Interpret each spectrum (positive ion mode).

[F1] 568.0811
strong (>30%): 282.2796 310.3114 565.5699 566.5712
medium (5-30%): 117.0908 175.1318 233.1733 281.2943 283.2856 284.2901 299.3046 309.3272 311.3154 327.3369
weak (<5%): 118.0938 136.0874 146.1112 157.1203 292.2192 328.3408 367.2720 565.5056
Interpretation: No annotation. Elutes at 9.1 min.

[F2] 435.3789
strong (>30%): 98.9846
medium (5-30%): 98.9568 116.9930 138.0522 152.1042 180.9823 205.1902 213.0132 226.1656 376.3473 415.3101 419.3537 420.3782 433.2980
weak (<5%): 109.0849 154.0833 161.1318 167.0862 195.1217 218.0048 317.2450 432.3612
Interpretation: Unassigned. Elutes at 8.0 min.

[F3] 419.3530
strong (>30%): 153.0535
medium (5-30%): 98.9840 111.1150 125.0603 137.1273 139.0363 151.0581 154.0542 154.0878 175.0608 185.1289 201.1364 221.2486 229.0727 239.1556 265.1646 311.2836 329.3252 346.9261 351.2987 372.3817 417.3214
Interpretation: Not annotated. Elutes at 9.0 min.

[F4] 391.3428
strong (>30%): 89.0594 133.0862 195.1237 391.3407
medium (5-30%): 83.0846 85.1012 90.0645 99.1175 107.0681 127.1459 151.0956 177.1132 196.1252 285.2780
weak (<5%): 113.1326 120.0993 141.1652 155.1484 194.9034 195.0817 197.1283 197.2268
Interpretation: Unassigned. Elutes at 7.3 min.

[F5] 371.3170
strong (>30%): 129.0551 [C6H9O3+] 147.0660 [C6H11O4+]
medium (5-30%): 101.0604 [C5H9O2+] 111.0446 [C6H7O2+] 241.1815 [C14H25O3+ loss of C8H18O] 259.1932 [C14H27O4+ loss of C8H16]
weak (<5%): 91.9481 113.0497 113.1321 114.1370 120.8866 130.0602 143.0711 [C7H11O3+] 147.0313 148.0682 231.1554 237.0743 246.8125 260.1968 352.3736 369.3221 371.3167 [C22H43O4+ precursor]
Interpretation: Level 3: C22H42O4 | [M+H]+ | Di(2-ethylhexyl) adipate or isomer | CCCCC(CC)COC(=O)CCCCC(=O)OCC(CC)CCCC. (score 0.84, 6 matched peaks). Elutes at 8.4 min.

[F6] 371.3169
strong (>30%): 129.0553 [C6H9O3+] 147.0659 [C6H11O4+]
medium (5-30%): 101.0604 [C5H9O2+] 111.0447 [C6H7O2+] 241.1802 [C14H25O3+ loss of C8H18O] 259.1939
weak (<5%): 83.0488 112.0481 113.1326 130.0588 148.0708 242.1818 352.3630 355.0807 369.3148 371.3185 [C22H43O4+ precursor]
Interpretation: Di(2-ethylhexyl) adipate, C22H42O4, [M+H]+, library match (level 2). SMILES CCCCC(CC)COC(=O)CCCCC(=O)OCC(CC)CCCC. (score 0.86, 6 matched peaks). Elutes at 8.4 min.

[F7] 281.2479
strong (>30%): 81.0699 [C6H9+] 83.0864 [C6H11+ loss of C12H22O2] 84.0837 97.1009 [C7H13+ loss of C11H20O2] 123.1172 [C9H15+ loss of C9H18O2] 151.1122 [C10H15O+ loss of C8H18O] 151.1485 [C11H19+ loss of C7H14O2] 153.1300 183.1821 245.2273 [C18H29+ loss of 2 H2O] 263.2385 [C18H31O+ loss of H2O]
medium (5-30%): 96.0915 97.0759 109.1023 [C8H13+ loss of C10H20O2] 114.0948 135.0317 149.0269 155.1398 167.1269 177.1646 [C13H21+ loss of C5H12O2] 197.1542 [C12H21O2+ loss of C6H12] 207.1746 [C14H23O+ loss of C4H10O]
Interpretation: The ion is C18H33O2+. Confidence 1.00. Elutes at 8.5 min.

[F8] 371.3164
strong (>30%): 129.0549 [C6H9O3+] 147.0663 [C6H11O4+]
medium (5-30%): 101.0602 [C5H9O2+] 111.0438 [C6H7O2+] 241.1763 355.0728 369.3173
weak (<5%): 91.0547 100.9877 109.1020 113.1317 129.0239 130.0573 148.0674 153.1227 167.0517 199.1692 225.0468 259.1911 [C14H27O4+ loss of C8H16] 260.2075 285.0079 345.1225
Interpretation: Formula C22H42O4, ion [M+H]+. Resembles Di(2-ethylhexyl) adipate (CCCCC(CC)COC(=O)CCCCC(=O)OCC(CC)CCCC) but not peak for peak; possibly an isomer. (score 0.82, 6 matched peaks). Elutes at 8.3 min.

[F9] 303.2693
strong (>30%): 81.0339 [C5H5O+] 95.0858 [C7H11+] 303.2692 [C21H35O+ precursor]
medium (5-30%): 81.0707 [C6H9+] 83.0868 [C6H11+] 91.0549 [C7H7+] 97.1022 [C7H13+] 109.1026 [C8H13+ loss of C13H22O] 119.0846 121.0641 121.1017 [C9H13+ loss of C12H22O] 123.0842 123.1171 [C9H15+ loss of C12H20O] 131.0866 [C10H11+ loss of C11H24O] 133.1017 135.1181 [C10H15+ loss of C11H20O] 137.0970 [C9H13O+ loss of C12H22] 145.1019 [C11H13+ loss of C10H22O] 159.1208 205.1573 233.1930 285.2589 [C21H33+ loss of H2O]
Interpretation: The ion is C21H35O+. Confidence 1.00. Elutes at 7.4 min.
Chance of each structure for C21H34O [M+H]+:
- 2-[(8Z,11Z)-heptadeca-8,11-dienyl]furan, CCCCCC=CCC=CCCCCCCCc1ccco1: 0.11
- not listed: 0.89

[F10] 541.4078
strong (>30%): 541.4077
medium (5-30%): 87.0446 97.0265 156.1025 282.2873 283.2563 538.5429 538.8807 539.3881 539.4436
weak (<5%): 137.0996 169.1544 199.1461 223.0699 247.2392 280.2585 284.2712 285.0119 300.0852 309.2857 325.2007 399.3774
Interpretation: Unknown. Elutes at 8.6 min.

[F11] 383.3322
strong (>30%): 121.0654 [C8H9O+] 383.3318 [C27H43O+ precursor]
medium (5-30%): 81.0712 [C6H9+] 83.0860 [C6H11+] 97.0998 111.1186 122.0697 123.1181 [C9H15+] 125.1339 [C9H17+] 135.0791 147.0809 [C10H11O+] 161.0973 [C11H13O+] 193.1969 [C14H25+ loss of C13H18O] 249.2582 [C18H33+ loss of C9H10O] 261.2602 [C19H33+ loss of C8H10O]
weak (<5%): 95.0872 203.1478 215.1447 [C15H19O+ loss of C12H24] 229.1602 [C16H21O+ loss of C11H22] 262.2629 338.3379 375.0040
Interpretation: The ion is C27H43O+. Confidence 0.93. Elutes at 9.0 min.

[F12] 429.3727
strong (>30%): 165.0924 [C10H13O2+] 429.3726 [C29H49O2+ precursor]
medium (5-30%): 97.1022 [C7H13+] 149.0990 163.1120 [C11H15O+] 177.0947 191.1083 [C12H15O2+] 205.1153 233.1556 [C15H21O2+ loss of C14H28] 289.2170 [C19H29O2+ loss of C10H20] 427.2962
weak (<5%): 81.0663 95.0873 109.1005 135.1161 216.1873 217.1189 219.1417 275.2010 [C18H27O2+ loss of C11H22] 303.2485 331.2661 [C22H35O2+ loss of C7H14] 427.3537
Interpretation: The ion is C29H49O2+. Confidence 0.98. Elutes at 9.1 min.

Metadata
Organism or sample type: Homo sapiens
Instrument: maXis
Study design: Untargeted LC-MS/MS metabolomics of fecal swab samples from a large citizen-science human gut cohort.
Material: feces
Clinical group: unhealthy (not otherwise specified)
Extract: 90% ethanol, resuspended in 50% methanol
Dataset: AmericanGut3K dataset
